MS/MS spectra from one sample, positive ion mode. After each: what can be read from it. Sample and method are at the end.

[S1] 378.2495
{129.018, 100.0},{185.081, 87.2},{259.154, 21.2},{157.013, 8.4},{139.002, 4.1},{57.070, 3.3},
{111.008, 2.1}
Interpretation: C18H32O7, seen as [M+NH4]+. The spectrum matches Tributyl citrate, CCCCOC(=O)CC(O)(CC(=O)OCCCC)C(=O)OCCCC (MSI level 2). Belongs to Organic acids and derivatives / Carboxylic acids and derivatives. Retention time: 580 s.
Peak assignments: 57.070 C4H9+ from *CCCC; 111.008 C5H3O3+; 129.018 C5H5O4+; 157.013 C6H5O5+; 185.081 C9H13O4+; 259.154 C13H23O5+

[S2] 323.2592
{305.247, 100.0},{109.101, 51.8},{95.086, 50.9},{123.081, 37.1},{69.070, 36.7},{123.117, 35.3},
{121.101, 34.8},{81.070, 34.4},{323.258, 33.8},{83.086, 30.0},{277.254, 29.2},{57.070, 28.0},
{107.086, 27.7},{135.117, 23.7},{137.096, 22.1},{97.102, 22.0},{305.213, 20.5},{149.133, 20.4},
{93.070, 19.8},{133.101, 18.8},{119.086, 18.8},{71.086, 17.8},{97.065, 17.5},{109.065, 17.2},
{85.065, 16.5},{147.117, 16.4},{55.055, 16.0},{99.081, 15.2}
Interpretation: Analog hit: Prostaglandin A1 | CCCCCC(O)C=CC1C=CC(=O)C1CCCCCCC(=O)O | [M+H-H2O]+ | delta +4.0313 | +H4. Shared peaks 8, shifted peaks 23. That gives C20H35O3+. Treat the relationship as a lead only. Retention time: 581 s.
Peak assignments: 55.055 C4H7+; 57.070 C4H9+; 69.070 C5H9+; 71.086 C5H11+; 81.070 C6H9+; 83.086 C6H11+; 93.070 C7H9+; 95.086 C7H11+; 97.102 C7H13+; 99.081 C6H11O+; 107.086 C8H11+; 109.065 C7H9O+; 109.101 C8H13+; 119.086 C9H11+; 123.117 C9H15+; 133.101 C10H13+; 135.117 C10H15+; 137.096 C9H13O+; 147.117 C11H15+; 149.133 C11H17+; 277.254 C19H33O+ loss of CH2O2; 305.247 C20H33O2+ loss of H2O; 323.258 C20H35O3+ (precursor)

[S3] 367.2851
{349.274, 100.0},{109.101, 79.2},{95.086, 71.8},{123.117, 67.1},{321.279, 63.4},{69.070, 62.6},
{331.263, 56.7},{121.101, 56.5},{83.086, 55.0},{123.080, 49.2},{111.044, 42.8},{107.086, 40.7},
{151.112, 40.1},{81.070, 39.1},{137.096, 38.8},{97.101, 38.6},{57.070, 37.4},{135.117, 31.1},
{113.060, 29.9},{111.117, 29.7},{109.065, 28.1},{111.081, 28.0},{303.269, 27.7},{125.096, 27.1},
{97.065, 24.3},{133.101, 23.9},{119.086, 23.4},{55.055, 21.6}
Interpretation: The ion is C22H39O4+. Confidence 0.99. Retention time: 582 s.
Peak assignments: 55.055 C4H7+; 57.070 C4H9+; 69.070 C5H9+; 81.070 C6H9+; 83.086 C6H11+; 95.086 C7H11+; 97.065 C6H9O+; 97.101 C7H13+; 107.086 C8H11+; 109.065 C7H9O+; 109.101 C8H13+; 111.044 C6H7O2+; 111.081 C7H11O+; 111.117 C8H15+; 113.060 C6H9O2+; 119.086 C9H11+; 123.117 C9H15+; 125.096 C8H13O+; 133.101 C10H13+; 135.117 C10H15+; 137.096 C9H13O+; 151.112 C10H15O+; 303.269 C21H35O+ loss of CH2O2 + H2O; 321.279 C21H37O2+ loss of CH2O2; 331.263 C22H35O2+ loss of 2 H2O; 349.274 C22H37O3+ loss of H2O

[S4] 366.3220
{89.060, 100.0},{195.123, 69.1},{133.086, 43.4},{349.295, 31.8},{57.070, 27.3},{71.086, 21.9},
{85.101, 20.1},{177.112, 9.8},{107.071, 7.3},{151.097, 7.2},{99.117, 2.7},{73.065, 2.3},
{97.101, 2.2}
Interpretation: C19H44NO5+; most likely C19H40O5 as [M+NH4]+. No structure assigned. Likely class: Organooxygen compounds. Confidence 0.97. Retention time: 588 s.
Peak assignments: 57.070 C4H9+; 71.086 C5H11+; 85.101 C6H13+; 107.071 C4H11O3+; 151.097 C6H15O4+; 195.123 C8H19O5+; 349.295 C19H41O5+ loss of NH3
Structure candidates for C19H40O5 [M+NH4]+, most likely first: 2-[2-[2-(2-undecoxyethoxy)ethoxy]ethoxy]ethanol, CCCCCCCCCCCOCCOCCOCCOCCO (49%); other (51%)

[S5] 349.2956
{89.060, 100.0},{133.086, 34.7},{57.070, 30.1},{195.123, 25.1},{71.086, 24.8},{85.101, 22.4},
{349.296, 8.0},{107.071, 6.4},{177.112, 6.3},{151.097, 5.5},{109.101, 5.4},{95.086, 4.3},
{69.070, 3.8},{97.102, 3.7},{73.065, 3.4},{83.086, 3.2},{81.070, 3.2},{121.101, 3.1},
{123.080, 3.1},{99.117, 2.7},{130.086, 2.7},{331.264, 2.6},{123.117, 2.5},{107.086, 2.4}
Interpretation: The ion is C19H41O5+. Confidence 1.00. Retention time: 589 s.
Peak assignments: 57.070 C4H9+; 71.086 C5H11+; 85.101 C6H13+; 95.086 C7H11+; 107.071 C4H11O3+; 109.101 C8H13+; 151.097 C6H15O4+; 195.123 C8H19O5+; 349.296 C19H41O5+ (precursor)

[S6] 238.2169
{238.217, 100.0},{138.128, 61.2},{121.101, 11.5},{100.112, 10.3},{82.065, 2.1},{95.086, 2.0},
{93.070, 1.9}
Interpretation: C15H28NO+; most likely C15H27NO as [M+H]+. No structure assigned. Confidence 0.89. Retention time: 590 s.
Peak assignments: 100.112 C6H14N+; 138.128 C9H16N+; 238.217 C15H28NO+ (precursor)

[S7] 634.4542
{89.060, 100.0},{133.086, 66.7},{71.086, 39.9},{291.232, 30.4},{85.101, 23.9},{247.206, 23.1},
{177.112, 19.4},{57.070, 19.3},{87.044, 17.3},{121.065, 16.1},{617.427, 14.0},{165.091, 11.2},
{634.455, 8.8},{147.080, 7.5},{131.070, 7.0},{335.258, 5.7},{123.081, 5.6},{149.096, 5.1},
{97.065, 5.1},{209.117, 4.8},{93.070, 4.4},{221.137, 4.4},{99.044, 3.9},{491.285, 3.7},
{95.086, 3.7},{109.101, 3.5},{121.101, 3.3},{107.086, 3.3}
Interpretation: [M+NH4]+, C33H60O10, CCCCCCCCCc1ccc(OCCOCCOCCOCCOCCOCCOCCOCCOCCO)cc1, Nonoxynol-9 [level 2]. Retention time: 590 s.
Peak assignments: 57.070 C4H9+ from *CCCC; 71.086 C5H11+ from *CCCCC; 85.101 C6H13+ from *CCCCCC; 87.044 C4H7O2+; 89.060 C4H9O2+ from *CCOCCO; 93.070 C7H9+; 121.065 C8H9O+; 131.070 C6H11O3+; 133.086 C6H13O3+ from *CCOCCOCCO; 147.080 C10H11O+; 149.096 C10H13O+; 165.091 C10H13O2+; 177.112 C8H17O4+ from *CCOCCOCCOCCO; 209.117 C12H17O3+; 247.206 C17H27O+ from *CCOc1ccc(CCCCCCCCC)cc1; 291.232 C19H31O2+ from *CCOCCOc1ccc(CCCCCCCCC)cc1; 335.258 C21H35O3+ from *CCOCCOCCOc1ccc(CCCCCCCCC)cc1; 491.285 C24H43O10+ from *c1ccc(OCCOCCOCCOCCOCCOCCOCCOCCOCCO)cc1; 617.427 C33H61O10+ loss of NH3; 634.455 C33H64NO10+ (precursor)

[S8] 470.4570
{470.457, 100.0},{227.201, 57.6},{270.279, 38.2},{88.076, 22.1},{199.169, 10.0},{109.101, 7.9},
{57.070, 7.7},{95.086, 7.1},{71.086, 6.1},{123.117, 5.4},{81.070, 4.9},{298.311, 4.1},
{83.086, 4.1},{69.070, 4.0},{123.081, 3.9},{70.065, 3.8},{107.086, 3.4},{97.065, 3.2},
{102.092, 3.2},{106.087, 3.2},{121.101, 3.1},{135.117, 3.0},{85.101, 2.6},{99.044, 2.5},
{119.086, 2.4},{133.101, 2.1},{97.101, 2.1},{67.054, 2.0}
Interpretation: The ion is C29H60NO3+. Confidence 0.91. Retention time: 590 s.
Peak assignments: 57.070 C4H9+; 69.070 C5H9+; 71.086 C5H11+; 81.070 C6H9+; 83.086 C6H11+; 85.101 C6H13+; 95.086 C7H11+; 97.065 C6H9O+; 99.044 C5H7O2+; 107.086 C8H11+; 109.101 C8H13+; 119.086 C9H11+; 123.117 C9H15+; 135.117 C10H15+; 199.169 C12H23O2+; 227.201 C14H27O2+; 270.279 C17H36NO+; 298.311 C19H40NO+; 470.457 C29H60NO3+ (precursor)

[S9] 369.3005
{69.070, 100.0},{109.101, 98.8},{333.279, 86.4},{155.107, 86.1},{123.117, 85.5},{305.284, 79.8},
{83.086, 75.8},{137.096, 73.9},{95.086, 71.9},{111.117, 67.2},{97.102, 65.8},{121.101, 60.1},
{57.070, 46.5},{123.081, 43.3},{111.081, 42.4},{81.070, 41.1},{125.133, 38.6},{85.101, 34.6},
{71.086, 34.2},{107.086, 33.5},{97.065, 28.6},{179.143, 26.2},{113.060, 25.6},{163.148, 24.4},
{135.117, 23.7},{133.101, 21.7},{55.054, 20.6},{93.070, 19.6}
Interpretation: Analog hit: FA 18:2 | [M+H]+ | delta +88.0524 | +C4H8O2. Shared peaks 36, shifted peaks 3. Formula C22H40O4, [M+H]+. The link is tentative. Retention time: 593 s.
Peak assignments: 57.070 C4H9+; 69.070 C5H9+; 71.086 C5H11+; 81.070 C6H9+; 83.086 C6H11+; 85.101 C6H13+; 93.070 C7H9+; 95.086 C7H11+; 97.065 C6H9O+; 97.102 C7H13+; 107.086 C8H11+; 109.101 C8H13+; 111.081 C7H11O+; 111.117 C8H15+; 123.117 C9H15+; 125.133 C9H17+; 133.101 C10H13+; 135.117 C10H15+; 137.096 C9H13O+; 155.107 C9H15O2+; 163.148 C12H19+; 179.143 C12H19O+; 333.279 C22H37O2+ loss of 2 H2O

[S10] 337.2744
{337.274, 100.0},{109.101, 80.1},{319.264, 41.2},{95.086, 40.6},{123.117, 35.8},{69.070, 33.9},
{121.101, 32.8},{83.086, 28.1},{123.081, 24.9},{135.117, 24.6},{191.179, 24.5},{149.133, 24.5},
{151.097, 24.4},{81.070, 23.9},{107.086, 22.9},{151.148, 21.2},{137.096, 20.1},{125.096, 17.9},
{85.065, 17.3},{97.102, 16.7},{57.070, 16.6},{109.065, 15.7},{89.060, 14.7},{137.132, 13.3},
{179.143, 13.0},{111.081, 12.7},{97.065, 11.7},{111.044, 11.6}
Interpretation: C21H37O3+; most likely C21H36O3 as [M+H]+. No structure assigned. Confidence 0.73. Retention time: 593 s.
Peak assignments: 57.070 C4H9+; 69.070 C5H9+; 81.070 C6H9+; 83.086 C6H11+; 85.065 C5H9O+; 95.086 C7H11+; 97.065 C6H9O+; 97.102 C7H13+; 107.086 C8H11+; 109.065 C7H9O+; 109.101 C8H13+; 111.044 C6H7O2+; 111.081 C7H11O+; 123.117 C9H15+; 125.096 C8H13O+; 135.117 C10H15+; 137.096 C9H13O+; 137.132 C10H17+; 149.133 C11H17+; 151.148 C11H19+; 179.143 C12H19O+; 191.179 C14H23+; 319.264 C21H35O2+ loss of H2O; 337.274 C21H37O3+ (precursor)

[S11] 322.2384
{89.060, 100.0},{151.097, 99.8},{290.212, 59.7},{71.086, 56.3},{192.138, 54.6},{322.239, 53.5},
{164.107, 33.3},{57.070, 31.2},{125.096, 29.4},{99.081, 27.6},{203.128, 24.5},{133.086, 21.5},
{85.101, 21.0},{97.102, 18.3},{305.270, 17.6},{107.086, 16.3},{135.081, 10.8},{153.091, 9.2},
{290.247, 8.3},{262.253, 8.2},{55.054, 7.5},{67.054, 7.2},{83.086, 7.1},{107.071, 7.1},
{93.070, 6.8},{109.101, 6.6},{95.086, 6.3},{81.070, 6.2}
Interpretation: C19H32NO3+; most likely C19H31NO3 as [M+H]+. No structure assigned. Likely class: Organooxygen compounds. Confidence 0.97. Retention time: 595 s.
Peak assignments: 55.054 C4H7+; 57.070 C4H9+; 67.054 C5H7+; 71.086 C5H11+; 81.070 C6H9+; 83.086 C6H11+; 85.101 C6H13+; 93.070 C7H9+; 95.086 C7H11+; 97.102 C7H13+; 99.081 C6H11O+; 107.071 C4H11O3+; 107.086 C8H11+; 109.101 C8H13+; 125.096 C8H13O+; 135.081 C9H11O+; 153.091 C9H13O2+; 164.107 C10H14NO+; 192.138 C12H18NO+; 290.212 C18H28NO2+ loss of CH4O; 322.239 C19H32NO3+ (precursor)

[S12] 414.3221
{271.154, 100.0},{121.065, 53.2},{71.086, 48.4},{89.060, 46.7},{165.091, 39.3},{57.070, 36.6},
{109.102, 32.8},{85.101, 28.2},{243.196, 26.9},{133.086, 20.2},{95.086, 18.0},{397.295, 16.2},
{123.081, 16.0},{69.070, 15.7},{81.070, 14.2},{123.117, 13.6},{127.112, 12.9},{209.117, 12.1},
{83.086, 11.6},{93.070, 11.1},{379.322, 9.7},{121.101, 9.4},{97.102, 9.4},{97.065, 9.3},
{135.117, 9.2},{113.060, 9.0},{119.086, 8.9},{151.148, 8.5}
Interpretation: The ion is C23H44NO5+. Confidence 1.00. Retention time: 595 s.
Peak assignments: 57.070 C4H9+; 69.070 C5H9+; 71.086 C5H11+; 81.070 C6H9+; 83.086 C6H11+; 85.101 C6H13+; 93.070 C7H9+; 95.086 C7H11+; 97.065 C6H9O+; 97.102 C7H13+; 109.102 C8H13+; 113.060 C6H9O2+; 119.086 C9H11+; 121.065 C8H9O+; 123.117 C9H15+; 127.112 C8H15O+; 135.117 C10H15+; 151.148 C11H19+; 165.091 C10H13O2+; 209.117 C12H17O3+; 243.196 C14H27O3+; 271.154 C14H23O5+; 397.295 C23H41O5+ loss of NH3

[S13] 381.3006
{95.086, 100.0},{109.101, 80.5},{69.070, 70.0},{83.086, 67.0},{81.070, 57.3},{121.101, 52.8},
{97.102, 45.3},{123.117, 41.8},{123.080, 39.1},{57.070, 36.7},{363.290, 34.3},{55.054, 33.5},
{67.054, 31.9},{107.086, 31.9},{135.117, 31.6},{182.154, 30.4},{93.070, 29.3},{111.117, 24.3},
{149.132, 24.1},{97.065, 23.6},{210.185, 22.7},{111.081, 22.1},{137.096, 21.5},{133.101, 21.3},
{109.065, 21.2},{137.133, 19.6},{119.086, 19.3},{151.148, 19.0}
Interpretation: The ion is C23H41O4+. Likely class: Glycerolipids. Confidence 1.00. Retention time: 600 s.
Peak assignments: 55.054 C4H7+; 57.070 C4H9+; 67.054 C5H7+; 69.070 C5H9+; 81.070 C6H9+; 83.086 C6H11+; 93.070 C7H9+; 95.086 C7H11+; 97.065 C6H9O+; 97.102 C7H13+; 107.086 C8H11+; 109.065 C7H9O+; 109.101 C8H13+; 111.081 C7H11O+; 111.117 C8H15+; 119.086 C9H11+; 123.117 C9H15+; 133.101 C10H13+; 135.117 C10H15+; 137.096 C9H13O+; 137.133 C10H17+; 149.132 C11H17+; 151.148 C11H19+; 363.290 C23H39O3+ loss of H2O

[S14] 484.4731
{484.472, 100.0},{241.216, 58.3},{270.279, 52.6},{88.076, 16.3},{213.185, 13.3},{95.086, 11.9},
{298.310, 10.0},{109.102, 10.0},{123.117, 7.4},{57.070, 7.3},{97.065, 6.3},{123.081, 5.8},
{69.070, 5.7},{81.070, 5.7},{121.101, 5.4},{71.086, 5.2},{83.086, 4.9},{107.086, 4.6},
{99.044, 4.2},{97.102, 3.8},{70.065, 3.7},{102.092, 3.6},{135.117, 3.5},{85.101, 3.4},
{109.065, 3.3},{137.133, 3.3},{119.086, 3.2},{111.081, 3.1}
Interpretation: The ion is C30H62NO3+. Confidence 0.93. Retention time: 602 s.
Peak assignments: 57.070 C4H9+; 69.070 C5H9+; 70.065 C4H8N+; 71.086 C5H11+; 81.070 C6H9+; 83.086 C6H11+; 85.101 C6H13+; 88.076 C4H10NO+; 95.086 C7H11+; 97.065 C6H9O+; 97.102 C7H13+; 99.044 C5H7O2+; 102.092 C5H12NO+; 107.086 C8H11+; 109.065 C7H9O+; 109.102 C8H13+; 111.081 C7H11O+; 119.086 C9H11+; 123.117 C9H15+; 135.117 C10H15+; 137.133 C10H17+; 213.185 C13H25O2+; 241.216 C15H29O2+; 270.279 C17H36NO+; 298.310 C19H40NO+; 484.472 C30H62NO3+ (precursor)

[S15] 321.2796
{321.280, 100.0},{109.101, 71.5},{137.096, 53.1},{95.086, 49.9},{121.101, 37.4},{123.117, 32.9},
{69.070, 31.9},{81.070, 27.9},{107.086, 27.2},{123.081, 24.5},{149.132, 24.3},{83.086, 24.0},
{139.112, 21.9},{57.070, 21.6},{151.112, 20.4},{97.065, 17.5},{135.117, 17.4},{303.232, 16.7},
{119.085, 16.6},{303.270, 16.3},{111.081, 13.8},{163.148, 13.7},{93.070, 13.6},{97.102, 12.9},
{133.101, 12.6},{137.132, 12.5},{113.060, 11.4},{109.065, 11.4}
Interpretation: The ion is C21H37O2+. Confidence 0.99. Retention time: 603 s.
Peak assignments: 57.070 C4H9+; 69.070 C5H9+; 81.070 C6H9+; 83.086 C6H11+; 93.070 C7H9+; 95.086 C7H11+; 97.065 C6H9O+; 97.102 C7H13+; 107.086 C8H11+; 109.065 C7H9O+; 109.101 C8H13+; 111.081 C7H11O+; 113.060 C6H9O2+; 119.085 C9H11+; 123.117 C9H15+; 133.101 C10H13+; 135.117 C10H15+; 137.096 C9H13O+; 137.132 C10H17+; 139.112 C9H15O+; 149.132 C11H17+; 151.112 C10H15O+; 163.148 C12H19+; 303.270 C21H35O+ loss of H2O; 321.280 C21H37O2+ (precursor)

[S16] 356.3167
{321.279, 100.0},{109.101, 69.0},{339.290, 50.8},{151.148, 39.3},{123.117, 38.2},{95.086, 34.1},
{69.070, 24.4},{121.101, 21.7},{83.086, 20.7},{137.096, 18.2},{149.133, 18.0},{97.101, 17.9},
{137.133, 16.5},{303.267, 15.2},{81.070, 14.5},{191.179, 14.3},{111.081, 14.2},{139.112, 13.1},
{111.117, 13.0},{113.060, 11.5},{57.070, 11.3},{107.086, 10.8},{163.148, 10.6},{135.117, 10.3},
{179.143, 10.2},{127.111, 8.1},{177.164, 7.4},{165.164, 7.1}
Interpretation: C21H42NO3+; most likely C21H38O3 as [M+NH4]+. No structure assigned. Confidence 0.91. Retention time: 604 s.
Peak assignments: 57.070 C4H9+; 69.070 C5H9+; 81.070 C6H9+; 83.086 C6H11+; 95.086 C7H11+; 97.101 C7H13+; 107.086 C8H11+; 109.101 C8H13+; 111.081 C7H11O+; 111.117 C8H15+; 113.060 C6H9O2+; 123.117 C9H15+; 127.111 C8H15O+; 135.117 C10H15+; 137.096 C9H13O+; 137.133 C10H17+; 139.112 C9H15O+; 149.133 C11H17+; 151.148 C11H19+; 163.148 C12H19+; 165.164 C12H21+; 177.164 C13H21+; 179.143 C12H19O+; 191.179 C14H23+; 321.279 C21H37O2+ loss of H2O + NH3; 339.290 C21H39O3+ loss of NH3

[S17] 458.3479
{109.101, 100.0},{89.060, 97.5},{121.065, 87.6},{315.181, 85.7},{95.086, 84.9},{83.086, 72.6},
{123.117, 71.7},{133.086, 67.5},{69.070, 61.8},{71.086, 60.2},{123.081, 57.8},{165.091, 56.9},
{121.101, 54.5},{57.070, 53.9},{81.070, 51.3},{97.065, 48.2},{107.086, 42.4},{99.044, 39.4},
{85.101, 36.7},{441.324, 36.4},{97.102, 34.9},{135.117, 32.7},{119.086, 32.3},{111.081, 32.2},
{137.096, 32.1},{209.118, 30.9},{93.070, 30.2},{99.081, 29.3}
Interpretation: Best ion formula, uncertain: C25H48NO6+. Confidence 0.82. Retention time: 605 s.
Peak assignments: 57.070 C4H9+; 69.070 C5H9+; 71.086 C5H11+; 81.070 C6H9+; 83.086 C6H11+; 85.101 C6H13+; 93.070 C7H9+; 95.086 C7H11+; 97.065 C6H9O+; 97.102 C7H13+; 99.044 C5H7O2+; 99.081 C6H11O+; 107.086 C8H11+; 109.101 C8H13+; 111.081 C7H11O+; 119.086 C9H11+; 121.065 C8H9O+; 123.117 C9H15+; 135.117 C10H15+; 137.096 C9H13O+; 165.091 C10H13O2+; 209.118 C12H17O3+; 315.181 C16H27O6+

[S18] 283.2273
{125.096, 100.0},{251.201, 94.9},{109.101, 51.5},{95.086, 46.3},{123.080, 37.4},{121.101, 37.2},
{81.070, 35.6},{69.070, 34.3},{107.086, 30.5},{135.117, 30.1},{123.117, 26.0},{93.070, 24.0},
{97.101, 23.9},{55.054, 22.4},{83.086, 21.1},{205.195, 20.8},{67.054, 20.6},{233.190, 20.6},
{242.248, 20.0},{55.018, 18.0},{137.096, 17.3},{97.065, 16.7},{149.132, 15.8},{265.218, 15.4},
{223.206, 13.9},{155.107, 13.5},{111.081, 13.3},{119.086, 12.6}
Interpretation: The ion is C17H31O3+. Confidence 1.00. Retention time: 606 s.
Peak assignments: 55.018 C3H3O+; 55.054 C4H7+; 67.054 C5H7+; 69.070 C5H9+; 81.070 C6H9+; 83.086 C6H11+; 93.070 C7H9+; 95.086 C7H11+; 97.065 C6H9O+; 97.101 C7H13+; 107.086 C8H11+; 109.101 C8H13+; 111.081 C7H11O+; 119.086 C9H11+; 123.117 C9H15+; 125.096 C8H13O+; 135.117 C10H15+; 137.096 C9H13O+; 149.132 C11H17+; 155.107 C9H15O2+; 205.195 C15H25+ loss of C2H6O3; 223.206 C15H27O+ loss of C2H4O2; 233.190 C16H25O+ loss of CH6O2; 251.201 C16H27O2+ loss of CH4O

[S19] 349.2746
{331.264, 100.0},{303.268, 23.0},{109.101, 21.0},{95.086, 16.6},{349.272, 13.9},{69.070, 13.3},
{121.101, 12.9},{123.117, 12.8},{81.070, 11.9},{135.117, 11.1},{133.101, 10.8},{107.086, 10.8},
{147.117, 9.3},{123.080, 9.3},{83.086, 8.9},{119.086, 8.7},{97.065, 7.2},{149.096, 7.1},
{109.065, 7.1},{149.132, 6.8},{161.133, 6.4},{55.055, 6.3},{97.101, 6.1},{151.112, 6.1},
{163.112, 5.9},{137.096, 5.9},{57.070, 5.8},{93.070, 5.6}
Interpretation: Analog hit: FA 18:2;O3 | [M+H-2H2O]+ | delta +56.0626 | +C4H8. 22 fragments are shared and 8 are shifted. That gives C22H37O3+. The scaffold is a hypothesis. Retention time: 610 s.
Peak assignments: 55.055 C4H7+; 69.070 C5H9+; 81.070 C6H9+; 83.086 C6H11+; 93.070 C7H9+; 95.086 C7H11+; 97.065 C6H9O+; 97.101 C7H13+; 107.086 C8H11+; 109.065 C7H9O+; 109.101 C8H13+; 119.086 C9H11+; 123.117 C9H15+; 133.101 C10H13+; 135.117 C10H15+; 137.096 C9H13O+; 147.117 C11H15+; 149.096 C10H13O+; 149.132 C11H17+; 151.112 C10H15O+; 161.133 C12H17+; 163.112 C11H15O+; 303.268 C21H35O+ loss of CH2O2; 331.264 C22H35O2+ loss of H2O; 349.272 C22H37O3+ (precursor)

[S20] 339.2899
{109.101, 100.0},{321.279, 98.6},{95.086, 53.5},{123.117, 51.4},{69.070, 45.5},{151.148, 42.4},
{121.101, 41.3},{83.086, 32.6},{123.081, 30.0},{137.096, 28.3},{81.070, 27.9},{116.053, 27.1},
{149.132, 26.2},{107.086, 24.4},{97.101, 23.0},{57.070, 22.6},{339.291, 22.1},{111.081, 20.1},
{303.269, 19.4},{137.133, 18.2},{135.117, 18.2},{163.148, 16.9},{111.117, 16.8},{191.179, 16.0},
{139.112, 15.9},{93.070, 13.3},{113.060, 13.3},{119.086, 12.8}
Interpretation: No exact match. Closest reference: FA 18:1 ([M+H]+ 283.2632), shifted by +56.0262 (+C3H4O). (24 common, 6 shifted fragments) Likely C21H38O3, observed as [M+H]+. Treat the relationship as a lead only. Retention time: 611 s.
Peak assignments: 57.070 C4H9+; 69.070 C5H9+; 81.070 C6H9+; 83.086 C6H11+; 93.070 C7H9+; 95.086 C7H11+; 97.101 C7H13+; 107.086 C8H11+; 109.101 C8H13+; 111.081 C7H11O+; 111.117 C8H15+; 119.086 C9H11+; 123.117 C9H15+; 135.117 C10H15+; 137.096 C9H13O+; 137.133 C10H17+; 139.112 C9H15O+; 149.132 C11H17+; 151.148 C11H19+; 163.148 C12H19+; 191.179 C14H23+; 303.269 C21H35O+ loss of 2 H2O; 321.279 C21H37O2+ loss of H2O; 339.291 C21H39O3+ (precursor)

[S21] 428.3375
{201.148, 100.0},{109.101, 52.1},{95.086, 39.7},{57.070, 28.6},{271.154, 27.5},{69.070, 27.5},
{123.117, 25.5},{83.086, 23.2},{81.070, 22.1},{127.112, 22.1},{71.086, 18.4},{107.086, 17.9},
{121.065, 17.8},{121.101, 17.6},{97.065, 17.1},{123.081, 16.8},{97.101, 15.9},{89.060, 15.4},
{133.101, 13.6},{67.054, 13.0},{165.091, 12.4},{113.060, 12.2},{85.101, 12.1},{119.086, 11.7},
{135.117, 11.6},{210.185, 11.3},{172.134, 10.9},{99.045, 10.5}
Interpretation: The ion is C24H46NO5+. Confidence 0.96. Retention time: 611 s.
Peak assignments: 57.070 C4H9+; 67.054 C5H7+; 69.070 C5H9+; 71.086 C5H11+; 81.070 C6H9+; 83.086 C6H11+; 85.101 C6H13+; 95.086 C7H11+; 97.065 C6H9O+; 97.101 C7H13+; 99.045 C5H7O2+; 107.086 C8H11+; 109.101 C8H13+; 113.060 C6H9O2+; 119.086 C9H11+; 121.065 C8H9O+; 123.117 C9H15+; 127.112 C8H15O+; 133.101 C10H13+; 135.117 C10H15+; 165.091 C10H13O2+; 172.134 C9H18NO2+; 201.148 C11H21O3+; 210.185 C13H24NO+; 271.154 C14H23O5+

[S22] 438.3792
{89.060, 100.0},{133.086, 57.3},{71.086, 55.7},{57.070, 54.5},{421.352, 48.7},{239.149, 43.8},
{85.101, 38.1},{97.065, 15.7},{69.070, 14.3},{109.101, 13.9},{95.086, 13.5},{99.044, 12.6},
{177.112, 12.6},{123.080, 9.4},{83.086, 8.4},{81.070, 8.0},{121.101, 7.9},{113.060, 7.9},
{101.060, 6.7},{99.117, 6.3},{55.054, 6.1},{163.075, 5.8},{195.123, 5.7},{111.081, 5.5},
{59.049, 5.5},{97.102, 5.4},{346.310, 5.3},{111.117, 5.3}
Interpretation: C23H52NO6+; most likely C23H48O6 as [M+NH4]+. No structure assigned. Likely class: Organooxygen compounds. Confidence 0.95. Retention time: 612 s.
Peak assignments: 55.054 C4H7+; 57.070 C4H9+; 59.049 C3H7O+; 69.070 C5H9+; 71.086 C5H11+; 81.070 C6H9+; 83.086 C6H11+; 85.101 C6H13+; 95.086 C7H11+; 97.065 C6H9O+; 97.102 C7H13+; 99.044 C5H7O2+; 99.117 C7H15+; 101.060 C5H9O2+; 109.101 C8H13+; 111.081 C7H11O+; 111.117 C8H15+; 113.060 C6H9O2+; 195.123 C8H19O5+; 239.149 C10H23O6+; 421.352 C23H49O6+ loss of NH3
Structure candidates for C23H48O6 [M+NH4]+, most likely first: 2-[2-[2-[2-(2-tridecoxyethoxy)ethoxy]ethoxy]ethoxy]ethanol, CCCCCCCCCCCCCOCCOCCOCCOCCOCCO (30%); other (70%)

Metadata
Source given for the study: environmental samples
Acquired on: Q Exactive
Extract: solid phase extraction (PPL)
Material: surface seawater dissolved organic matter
Method: positive mode, MS2 DDA, Q Exactive
Setting: pier surface seawater
Title: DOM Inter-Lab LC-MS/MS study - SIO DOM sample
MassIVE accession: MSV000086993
